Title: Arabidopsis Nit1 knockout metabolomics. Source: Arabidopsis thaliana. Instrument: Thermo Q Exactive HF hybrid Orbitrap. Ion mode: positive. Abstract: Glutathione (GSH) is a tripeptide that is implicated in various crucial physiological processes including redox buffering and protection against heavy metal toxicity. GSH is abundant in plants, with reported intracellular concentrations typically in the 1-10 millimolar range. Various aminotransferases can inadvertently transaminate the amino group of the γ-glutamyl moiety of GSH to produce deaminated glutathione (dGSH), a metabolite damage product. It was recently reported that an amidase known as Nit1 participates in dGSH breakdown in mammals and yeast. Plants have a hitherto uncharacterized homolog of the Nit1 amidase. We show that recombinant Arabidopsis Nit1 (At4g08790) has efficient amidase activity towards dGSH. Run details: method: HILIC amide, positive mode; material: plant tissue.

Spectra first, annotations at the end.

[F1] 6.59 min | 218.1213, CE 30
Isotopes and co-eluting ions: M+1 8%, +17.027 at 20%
• (55.055,110) [C4H7+ (C6H13NO2S lost)]
• (61.011,52) [C2H5S+ (C8H15NO2 lost)]
• (65.006,224) [CH5OS+ (C9H15NO lost)]
• (67.054,101) [C5H7+ (C5H13NO2S lost)]
• (69.070,449) [C5H9+ (C5H11NO2S lost)]
• (81.001,50) [CH5O2S+ (C9H15N lost)]
• (81.070,23) [C6H9+ (C4H11NO2S lost)]
• (83.086,26) [C6H11+ (C4H9NO2S lost)]
• (84.081,22) [C5H10N+ (C5H10O2S lost)]
• (87.026,25) [C4H7S+ (C6H13NO2 lost)]
• (91.054,21) [C7H7+ (C3H13NO2S lost)]
• (93.070,63) [C7H9+ (C3H11NO2S lost)]
• (95.085,68) [C7H11+ (C3H9NO2S lost)]
• (98.060,25) [C5H8NO+ (C5H12OS lost)]
• (98.096,47) [C6H12N+ (C4H8O2S lost)]
• (109.101,90) [C8H13+ (C2H7NO2S lost)]
• (111.117,21) [C8H15+ (C2H5NO2S lost)]
• (112.076,54) [C6H10NO+ (C4H10OS lost)]
• (121.101,26) [C9H13+ (CH7NO2S lost)]
• (126.128,62) [C8H16N+ (C2H4O2S lost)]
• (134.097,20) [C9H12N+ (CH8O2S lost)]
• (136.113,22) [C9H14N+ (CH6O2S lost)]
• (137.096,74) [C9H13O+ (CH7NOS lost)]
• (138.128,20) [C9H16N+ (CH4O2S lost)]
• (154.123,153) [C9H16NO+ (CH4OS lost)]
• (187.115,21)
• (215.083,56)
• (218.121,999) [precursor]
[F2] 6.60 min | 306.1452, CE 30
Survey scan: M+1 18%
• (84.045,18)
• (130.050,112) [C5H8NO3+ (C10H12N2O lost)]
• (132.081,16)
• (147.077,167) [C5H11N2O3+ (C10H9NO lost)]
• (160.076,999) [C10H10NO+ (C5H10N2O3 lost)]
[F3] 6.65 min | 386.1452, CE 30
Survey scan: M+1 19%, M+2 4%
• (175.040,145) [C10H7O3+]
• (179.107,224) [C11H15O2+]
• (207.065,999) [C11H11O4+ (C6H13NO5 lost)]
• (208.069,138)
• (215.139,494)
[F4] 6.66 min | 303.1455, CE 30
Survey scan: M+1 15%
• (83.061,21) [C4H7N2+]
• (84.045,171) [C4H6NO+]
• (101.071,71) [C4H9N2O+]
• (102.055,6)
• (130.050,443) [C5H8NO3+ (C10H11N3 lost)]
• (130.065,398) [C9H8N+ (C6H11N3O3 lost)]
• (137.059,18) [C8H9O2+ (C7H10N4O lost)]
• (141.066,10)
• (147.076,65) [C5H11N2O3+ (C10H8N2 lost)]
• (151.050,16)
• (157.076,90) [C10H9N2+ (C5H10N2O3 lost)]
• (158.060,32) [C10H8NO+ (C5H11N3O2 lost)]
• (168.078,6)
• (174.103,62) [C10H12N3+ (C5H7NO3 lost)]
• (175.087,306) [C10H11N2O+ (C5H8N2O2 lost)]
• (196.076,11)
• (213.103,79) [C13H13N2O+ (C2H6N2O2 lost)]
• (223.086,5)
• (240.113,6)
• (241.097,175) [C14H13N2O2+ (CH6N2O lost)]
• (258.124,16)
• (268.108,10)
• (269.093,13)
• (286.081,6)
• (286.119,365) [C15H16N3O3+ (NH3 lost)]
• (286.156,6)
• (303.145,999) [precursor]
[F5] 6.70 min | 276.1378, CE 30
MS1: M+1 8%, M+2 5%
• (69.031,9)
• (82.065,15)
• (83.049,13)
• (83.061,15)
• (84.044,173) [C4H6NO+ (C7H16N2O2S lost)]
• (87.026,17)
• (101.071,32) [C4H9N2O+ (C7H13NO2S lost)]
• (102.055,11)
• (103.058,78) [C5H11S+ (C6H11N3O3 lost)]
• (130.050,481) [C5H8NO3+ (C6H14N2S lost)]
• (131.053,735) [C6H11OS+ (C5H11N3O2 lost)]
• (147.077,53) [C5H11N2O3+ (C6H11NS lost)]
• (147.095,27)
• (148.079,58) [C6H14NOS+ (C5H8N2O2 lost)]
• (211.107,14)
• (231.117,22)
• (241.101,12)
• (259.111,280) [C11H19N2O3S+ (NH3 lost)]
• (276.138,999) [precursor]
[F6] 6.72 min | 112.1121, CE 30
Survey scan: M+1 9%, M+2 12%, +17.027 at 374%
• (70.065,40) [C4H8N+ (C3H6 lost)]
• (84.081,367) [C5H10N+ (C2H4 lost)]
• (95.060,12)
• (112.112,999) [precursor]
[F7] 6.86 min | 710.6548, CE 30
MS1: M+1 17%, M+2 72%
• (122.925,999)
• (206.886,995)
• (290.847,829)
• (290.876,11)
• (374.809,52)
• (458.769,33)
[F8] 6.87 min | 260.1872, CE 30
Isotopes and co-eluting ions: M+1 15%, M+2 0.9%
• (60.056,141)
• (72.081,156) [C4H10N+ (C10H12N4 lost)]
• (114.103,140) [C5H12N3+ (C9H10N2 lost)]
• (130.065,261) [C9H8N+ (C5H14N4 lost)]
• (131.129,999) [C5H15N4+ (C9H7N lost)]
• (260.187,146) [precursor]
[F9] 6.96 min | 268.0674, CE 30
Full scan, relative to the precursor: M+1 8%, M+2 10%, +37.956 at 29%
• (55.055,27)
• (82.065,23)
• (100.076,64) [C5H10NO+ (C4H8O3S2 lost)]
• (119.053,270) [C5H11OS+ (C4H7NO3S lost)]
• (122.027,35)
• (136.062,29)
• (147.048,999) [C6H11O2S+ (C3H7NO2S lost)]
• (158.063,57) [C7H12NOS+ (C2H6O3S lost)]
• (184.043,16)
• (186.058,106) [C8H12NO2S+ (CH6O2S lost)]
• (191.110,20)
• (204.069,584) [C8H14NO3S+ (CH4OS lost)]
• (213.881,35)
• (222.061,34)
• (250.057,68) [C9H16NO3S2+ (H2O lost)]
• (268.068,113) [precursor]
[F10] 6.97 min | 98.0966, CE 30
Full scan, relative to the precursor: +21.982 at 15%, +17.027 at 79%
• (55.055,54) [C4H7+ (C2H5N lost)]
• (56.050,462) [C3H6N+ (C3H6 lost)]
• (70.065,608) [C4H8N+ (C2H4 lost)]
• (81.033,31)
• (98.097,999) [precursor]
[F11] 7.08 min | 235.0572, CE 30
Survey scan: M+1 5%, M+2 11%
• (68.050,23) [C4H6N+ (C4H9NO2S2 lost)]
• (116.041,6)
• (120.011,16) [C3H6NO2S+ (C5H9NS lost)]
• (126.037,17) [C6H8NS+ (C2H7NO2S lost)]
• (130.986,6)
• (131.064,5) [C5H11N2S+ (C3H4O2S lost)]
• (141.047,6) [C6H9N2S+ (C2H6O2S lost)]
• (144.048,9) [C6H10NOS+ (C2H5NOS lost)]
• (145.019,34)
• (170.027,19) [C7H8NO2S+ (CH7NS lost)]
• (172.043,15) [C7H10NO2S+ (CH5NS lost)]
• (189.052,32) [C7H13N2S2+ (CH2O2 lost)]
• (203.007,46) [C7H9NO2S2+•]
• (235.057,999) [precursor]
[F12] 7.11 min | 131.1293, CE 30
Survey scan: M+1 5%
• (56.932,20)
• (60.056,362)
• (72.081,999) [C4H10N+ (CH5N3 lost)]
• (85.048,87)
• (97.076,35)
• (114.103,252) [C5H12N3+ (NH3 lost)]
• (131.129,182) [precursor]

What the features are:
F1 (218.1213): Best ion formula, uncertain: C10H20NO2S+.
F2 (306.1452): Likely formula C15H19N3O4 ([M+H]+, ion C15H20N3O4+).
Chance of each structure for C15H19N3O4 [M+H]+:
  NC(=O)CCC(NCCc1c[nH]c2ccc(O)cc12)C(=O)O 0.10
  NC(CCC(=O)NCCc1c[nH]c2ccc(O)cc12)C(=O)O 0.07
  none of these 0.83
F3 (386.1452): The ion is C17H24NO9+.
F4 (303.1455): The ion is C15H19N4O3+.
F5 (276.1378): Best ion formula, uncertain: C11H22N3O3S+.
F6 (112.1121): The ion is C7H14N+. Possibly formed in the source.
F7 (710.6548): Unknown.
F8 (260.1872): Likely formula C14H21N5 ([M+H]+, ion C14H22N5+).
Chance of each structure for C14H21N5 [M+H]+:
  N=C(N)NCCCCNCc1c[nH]c2ccccc12 0.46
  N=C(NCCCCN)NCc1c[nH]c2ccccc12 0.08
  N=C(N)N(CCCCN)Cc1c[nH]c2ccccc12 (in silico) 0.03
  none of these 0.43
F9 (268.0674): Likely formula C9H17NO4S2 ([M+H]+, ion C9H18NO4S2+).
F10 (98.0966): The ion is C6H12N+.
F11 (235.0572): Ion C8H15N2O2S2+; neutral C8H14N2O2S2, RDBE 3; structure open.
F12 (131.1293): The ion is C5H15N4+.
